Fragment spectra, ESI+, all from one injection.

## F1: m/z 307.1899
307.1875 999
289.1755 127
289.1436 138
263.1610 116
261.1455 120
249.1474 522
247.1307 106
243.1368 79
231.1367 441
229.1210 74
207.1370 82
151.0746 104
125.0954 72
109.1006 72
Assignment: The ion is C18H27O4+. Estimated probability 0.98. Observed at 6.2 min.
Fragment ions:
307.1875 = precursor
249.1474 = C15H21O3+ loss of C3H6O
243.1368 = C16H19O2+ loss of C2H8O2
231.1367 = C15H19O2+ loss of C3H8O2
229.1210 = C15H17O2+ loss of C3H10O2
207.1370 = C13H19O2+
151.0746 = C9H11O2+
125.0954 = C8H13O+
109.1006 = C8H13+

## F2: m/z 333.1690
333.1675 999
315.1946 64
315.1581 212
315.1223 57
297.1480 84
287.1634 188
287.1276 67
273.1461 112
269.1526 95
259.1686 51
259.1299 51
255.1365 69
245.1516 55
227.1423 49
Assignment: The ion is C19H25O5+. Estimated probability 1.00. Observed at 6.3 min.
Fragment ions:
333.1675 = precursor
315.1581 = C19H23O4+ loss of H2O
297.1480 = C19H21O3+ loss of 2 H2O
287.1634 = C18H23O3+ loss of CH2O2
269.1526 = C18H21O2+ loss of CH2O2 + H2O
259.1686 = C17H23O2+ loss of C2H2O3
255.1365 = C17H19O2+ loss of C2H6O3
245.1516 = C16H21O2+ loss of C3H4O3
227.1423 = C16H19O+

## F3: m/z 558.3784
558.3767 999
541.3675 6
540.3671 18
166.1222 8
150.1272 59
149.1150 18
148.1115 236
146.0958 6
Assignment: Ion formula probably C33H52NO6+. This ion alone may not settle the call. Estimated probability 0.55. Observed at 6.4 min.
Fragment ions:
558.3767 = precursor
540.3671 = C33H50NO5+ loss of H2O
150.1272 = C10H16N+
148.1115 = C10H14N+

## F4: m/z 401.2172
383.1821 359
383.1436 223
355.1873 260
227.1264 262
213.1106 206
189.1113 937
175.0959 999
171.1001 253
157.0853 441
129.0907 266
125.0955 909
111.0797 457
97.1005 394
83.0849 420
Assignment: The ion is C20H33O8+. Estimated probability 0.99. Observed at 6.5 min.
Fragment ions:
227.1264 = C12H19O4+
213.1106 = C11H17O4+
189.1113 = C9H17O4+
175.0959 = C8H15O4+
171.1001 = C9H15O3+
157.0853 = C8H13O3+
129.0907 = C7H13O2+
125.0955 = C8H13O+
111.0797 = C7H11O+
97.1005 = C7H13+
83.0849 = C6H11+

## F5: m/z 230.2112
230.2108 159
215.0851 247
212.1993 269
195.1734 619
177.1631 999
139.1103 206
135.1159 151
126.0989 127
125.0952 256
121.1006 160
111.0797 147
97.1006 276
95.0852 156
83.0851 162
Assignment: The ion is C13H28NO2+. Estimated probability 1.00. Observed at 6.6 min.
Fragment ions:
230.2108 = precursor
212.1993 = C13H26NO+ loss of H2O
195.1734 = C13H23O+ loss of H2O + NH3
177.1631 = C13H21+ loss of 2 H2O + NH3
135.1159 = C10H15+ loss of C3H13NO2
125.0952 = C8H13O+
121.1006 = C9H13+
111.0797 = C7H11O+
97.1006 = C7H13+
95.0852 = C7H11+
83.0851 = C6H11+

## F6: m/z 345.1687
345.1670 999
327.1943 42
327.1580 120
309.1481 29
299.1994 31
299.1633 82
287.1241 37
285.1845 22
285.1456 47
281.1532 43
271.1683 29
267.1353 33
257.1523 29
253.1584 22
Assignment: The ion is C20H25O5+. Estimated probability 0.99. Observed at 6.8 min.
Fragment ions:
345.1670 = precursor
327.1580 = C20H23O4+ loss of H2O
309.1481 = C20H21O3+ loss of 2 H2O
299.1633 = C19H23O3+ loss of CH2O2
281.1532 = C19H21O2+ loss of CH2O2 + H2O
271.1683 = C18H23O2+ loss of C2H2O3
257.1523 = C17H21O2+ loss of C3H4O3
253.1584 = C18H21O+ loss of C2H4O4

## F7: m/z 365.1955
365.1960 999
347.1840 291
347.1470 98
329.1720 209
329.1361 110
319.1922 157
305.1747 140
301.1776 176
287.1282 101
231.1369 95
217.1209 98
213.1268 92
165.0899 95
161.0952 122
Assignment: The ion is C20H29O6+. Estimated probability 0.99. Observed at 7.0 min.
Fragment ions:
365.1960 = precursor
347.1840 = C20H27O5+ loss of H2O
301.1776 = C19H25O3+ loss of CH2O2 + H2O
231.1369 = C15H19O2+
217.1209 = C14H17O2+
213.1268 = C15H17O+
165.0899 = C10H13O2+
161.0952 = C11H13O+

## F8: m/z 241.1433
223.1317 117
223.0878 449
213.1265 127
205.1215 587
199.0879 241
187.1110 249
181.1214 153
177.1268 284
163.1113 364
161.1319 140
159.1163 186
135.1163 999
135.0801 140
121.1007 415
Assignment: Ion C13H21O4+, likely [M+H]+ of C13H20O4; structure open. Estimated probability 0.95. Observed at 7.1 min.
Fragment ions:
223.1317 = C13H19O3+ loss of H2O
205.1215 = C13H17O2+ loss of 2 H2O
187.1110 = C13H15O+ loss of 3 H2O
181.1214 = C11H17O2+ loss of C2H4O2
177.1268 = C12H17O+ loss of CH2O2 + H2O
163.1113 = C11H15O+ loss of C2H6O3
161.1319 = C12H17+ loss of CH4O4
159.1163 = C12H15+ loss of CH6O4
135.1163 = C10H15+
135.0801 = C9H11O+
121.1007 = C9H13+

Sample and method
Source given for the study: environmental samples
Acquired on: LTQ Orbitrap Elite
Method: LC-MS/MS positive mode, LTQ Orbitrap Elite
Latitude and longitude as deposited: 32.58 N, 117.13 W
Extract: PPL solid-phase extraction
Setting: surf zone
Material: seawater or river water
Site: Imperial Beach
Dataset: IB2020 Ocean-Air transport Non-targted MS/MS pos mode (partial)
